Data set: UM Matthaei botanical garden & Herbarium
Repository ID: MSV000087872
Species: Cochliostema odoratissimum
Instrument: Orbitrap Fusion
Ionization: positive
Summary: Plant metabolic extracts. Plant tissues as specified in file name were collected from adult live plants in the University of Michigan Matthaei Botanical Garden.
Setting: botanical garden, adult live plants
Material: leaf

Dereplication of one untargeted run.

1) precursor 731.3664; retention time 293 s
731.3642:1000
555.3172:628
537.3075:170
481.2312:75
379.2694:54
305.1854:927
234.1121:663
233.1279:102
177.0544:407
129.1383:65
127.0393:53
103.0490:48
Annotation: Likely formula C40H50N4O9 ([M+H]+, ion C40H51N4O9+).
Peaks: 127.0393 C6H7O3+; 129.1383 C7H17N2+; 177.0544 C10H9O3+; 233.1279 C13H17N2O2+; 234.1121 C13H16NO3+; 305.1854 C17H25N2O3+; 555.3172 C30H43N4O6+; 731.3642 C40H51N4O9+ precursor
Candidates for C40H50N4O9 [M+H]+, with the chance of each: COc1cc(C=CC(=O)NCCCNCCCCN(CCCNC(=O)C=Cc2ccc(O)c(OC)c2)C(=O)C=Cc2ccc(O)c(OC)c2)ccc1O (in silico): 0.21; not listed: 0.79

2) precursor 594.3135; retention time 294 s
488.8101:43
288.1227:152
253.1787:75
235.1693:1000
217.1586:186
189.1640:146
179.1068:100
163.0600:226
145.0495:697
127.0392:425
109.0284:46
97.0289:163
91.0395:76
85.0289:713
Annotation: Likely formula C27H44O13 ([M+NH4]+, ion C27H48NO13+).
Peaks: 85.0289 C4H5O2+; 91.0395 C3H7O3+; 97.0289 C5H5O2+; 109.0284 C6H5O2+; 127.0392 C6H7O3+; 145.0495 C6H9O4+; 163.0600 C6H11O5+; 179.1068 C11H15O2+; 189.1640 C14H21+; 217.1586 C15H21O+; 235.1693 C15H23O2+; 253.1787 C15H25O3+; 288.1227 C16H18NO4+

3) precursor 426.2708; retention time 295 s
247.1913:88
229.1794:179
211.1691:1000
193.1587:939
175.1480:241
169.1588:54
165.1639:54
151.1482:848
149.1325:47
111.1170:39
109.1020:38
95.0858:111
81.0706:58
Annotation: Likely formula C19H36O9 ([M+NH4]+, ion C19H40NO9+). Likely class: Fatty Acyls.
Peaks: 81.0706 C6H9+; 95.0858 C7H11+; 149.1325 C11H17+; 151.1482 C11H19+; 165.1639 C12H21+; 169.1588 C11H21O+; 175.1480 C13H19+; 193.1587 C13H21O+; 211.1691 C13H23O2+; 229.1794 C13H25O3+; 247.1913 C13H27O4+

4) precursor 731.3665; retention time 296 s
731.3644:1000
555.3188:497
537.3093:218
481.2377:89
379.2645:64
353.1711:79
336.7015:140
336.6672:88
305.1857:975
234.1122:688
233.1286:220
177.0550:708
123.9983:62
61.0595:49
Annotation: Likely formula C40H50N4O9 ([M+H]+, ion C40H51N4O9+).
Peaks: 177.0550 C10H9O3+; 233.1286 C13H17N2O2+; 234.1122 C13H16NO3+; 305.1857 C17H25N2O3+; 353.1711 C17H25N2O6+; 379.2645 C26H35O2+; 481.2377 C32H33O4+; 555.3188 C30H43N4O6+; 731.3644 C40H51N4O9+ precursor
Candidates for C40H50N4O9 [M+H]+, with the chance of each: COc1cc(C=CC(=O)NCCCNCCCCN(CCCNC(=O)C=Cc2ccc(O)c(OC)c2)C(=O)C=Cc2ccc(O)c(OC)c2)ccc1O (in silico): 0.21; not listed: 0.79

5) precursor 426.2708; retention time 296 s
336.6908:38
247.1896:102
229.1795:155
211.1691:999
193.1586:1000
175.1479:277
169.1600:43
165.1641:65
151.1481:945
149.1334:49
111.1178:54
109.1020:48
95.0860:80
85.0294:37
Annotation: Likely formula C19H36O9 ([M+NH4]+, ion C19H40NO9+). Likely class: Fatty Acyls.
Peaks: 95.0860 C7H11+; 109.1020 C8H13+; 111.1178 C8H15+; 149.1334 C11H17+; 151.1481 C11H19+; 165.1641 C12H21+; 175.1479 C13H19+; 193.1586 C13H21O+; 211.1691 C13H23O2+; 229.1795 C13H25O3+; 247.1896 C13H27O4+

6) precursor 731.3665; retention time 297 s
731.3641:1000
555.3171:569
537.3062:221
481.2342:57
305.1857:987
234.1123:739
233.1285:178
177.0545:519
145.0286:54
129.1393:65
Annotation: Likely formula C40H50N4O9 ([M+H]+, ion C40H51N4O9+).
Peaks: 129.1393 C7H17N2+; 145.0286 C9H5O2+; 177.0545 C10H9O3+; 233.1285 C13H17N2O2+; 234.1123 C13H16NO3+; 305.1857 C17H25N2O3+; 481.2342 C27H33N2O6+; 555.3171 C30H43N4O6+; 731.3641 C40H51N4O9+ precursor
Candidates for C40H50N4O9 [M+H]+, with the chance of each: COc1cc(C=CC(=O)NCCCNCCCCN(CCCNC(=O)C=Cc2ccc(O)c(OC)c2)C(=O)C=Cc2ccc(O)c(OC)c2)ccc1O (in silico): 0.21; not listed: 0.79

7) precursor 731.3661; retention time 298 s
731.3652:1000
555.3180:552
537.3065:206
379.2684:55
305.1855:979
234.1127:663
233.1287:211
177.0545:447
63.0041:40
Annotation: Likely formula C40H50N4O9 ([M+H]+, ion C40H51N4O9+).
Peaks: 177.0545 C10H9O3+; 233.1287 C13H17N2O2+; 234.1127 C13H16NO3+; 305.1855 C17H25N2O3+; 379.2684 C19H39O7+; 555.3180 C30H43N4O6+; 731.3652 C40H51N4O9+ precursor
Candidates for C40H50N4O9 [M+H]+, with the chance of each: COc1cc(C=CC(=O)NCCCNCCCCN(CCCNC(=O)C=Cc2ccc(O)c(OC)c2)C(=O)C=Cc2ccc(O)c(OC)c2)ccc1O (in silico): 0.21; not listed: 0.79

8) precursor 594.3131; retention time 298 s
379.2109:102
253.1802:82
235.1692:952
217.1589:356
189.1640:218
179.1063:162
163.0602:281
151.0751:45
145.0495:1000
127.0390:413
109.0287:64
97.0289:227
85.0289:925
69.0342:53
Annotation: Likely formula C27H44O13 ([M+NH4]+, ion C27H48NO13+).
Peaks: 69.0342 C4H5O+; 85.0289 C4H5O2+; 97.0289 C5H5O2+; 109.0287 C6H5O2+; 127.0390 C6H7O3+; 145.0495 C6H9O4+; 151.0751 C9H11O2+; 163.0602 C6H11O5+; 179.1063 C11H15O2+; 189.1640 C14H21+; 217.1589 C15H21O+; 235.1692 C15H23O2+; 253.1802 C15H25O3+

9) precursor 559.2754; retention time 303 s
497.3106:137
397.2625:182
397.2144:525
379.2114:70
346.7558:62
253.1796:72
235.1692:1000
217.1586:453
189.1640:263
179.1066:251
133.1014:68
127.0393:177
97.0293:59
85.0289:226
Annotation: Composition C27H43O12+; not identified further.
Peaks: 85.0289 C4H5O2+; 97.0293 C5H5O2+; 127.0393 C6H7O3+; 133.1014 C10H13+; 179.1066 C11H15O2+; 189.1640 C14H21+; 217.1586 C15H21O+; 235.1692 C15H23O2+; 253.1796 C15H25O3+; 379.2114 C21H31O6+

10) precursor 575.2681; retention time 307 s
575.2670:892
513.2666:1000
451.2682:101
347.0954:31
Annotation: Likely formula C25H44O13 ([M+Na]+, ion C25H44NaO13+). This ion alone may not settle the call.
Peaks: 451.2682 C23H40NaO7+; 513.2666 C24H42NaO10+; 575.2670 C25H44NaO13+ precursor

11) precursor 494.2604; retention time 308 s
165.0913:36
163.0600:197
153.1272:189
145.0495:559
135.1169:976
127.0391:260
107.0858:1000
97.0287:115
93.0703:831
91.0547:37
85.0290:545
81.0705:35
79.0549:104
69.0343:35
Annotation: Likely formula C22H36O11 ([M+NH4]+, ion C22H40NO11+). Likely class: Prenol lipids.
Peaks: 79.0549 C6H7+; 85.0290 C4H5O2+; 93.0703 C7H9+; 97.0287 C5H5O2+; 107.0858 C8H11+; 127.0391 C6H7O3+; 135.1169 C10H15+; 145.0495 C6H9O4+; 153.1272 C10H17O+; 163.0600 C6H11O5+

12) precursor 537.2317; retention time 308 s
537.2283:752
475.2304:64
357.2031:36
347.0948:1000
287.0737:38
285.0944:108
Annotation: Likely formula C25H38O11 ([M+Na]+, ion C25H38NaO11+).
Peaks: 285.0944 C11H18NaO7+; 347.0948 C12H20NaO10+; 475.2304 C24H36NaO8+; 537.2283 C25H38NaO11+ precursor
Candidates for C25H38O11 [M+Na]+, with the chance of each: CC1=CC(=O)CC(C)(C)C1C=CC(C)OC1OC(COC(=O)CC(C)(O)CC(=O)O)C(O)C(O)C1O (in silico): 0.10; CC1=CC(=O)CC(C)(C)C1C=CC(C)OC1OC(CO)C(O)C(OC(=O)CC(C)(O)CC(=O)O)C1O (in silico): 0.06; not listed: 0.84
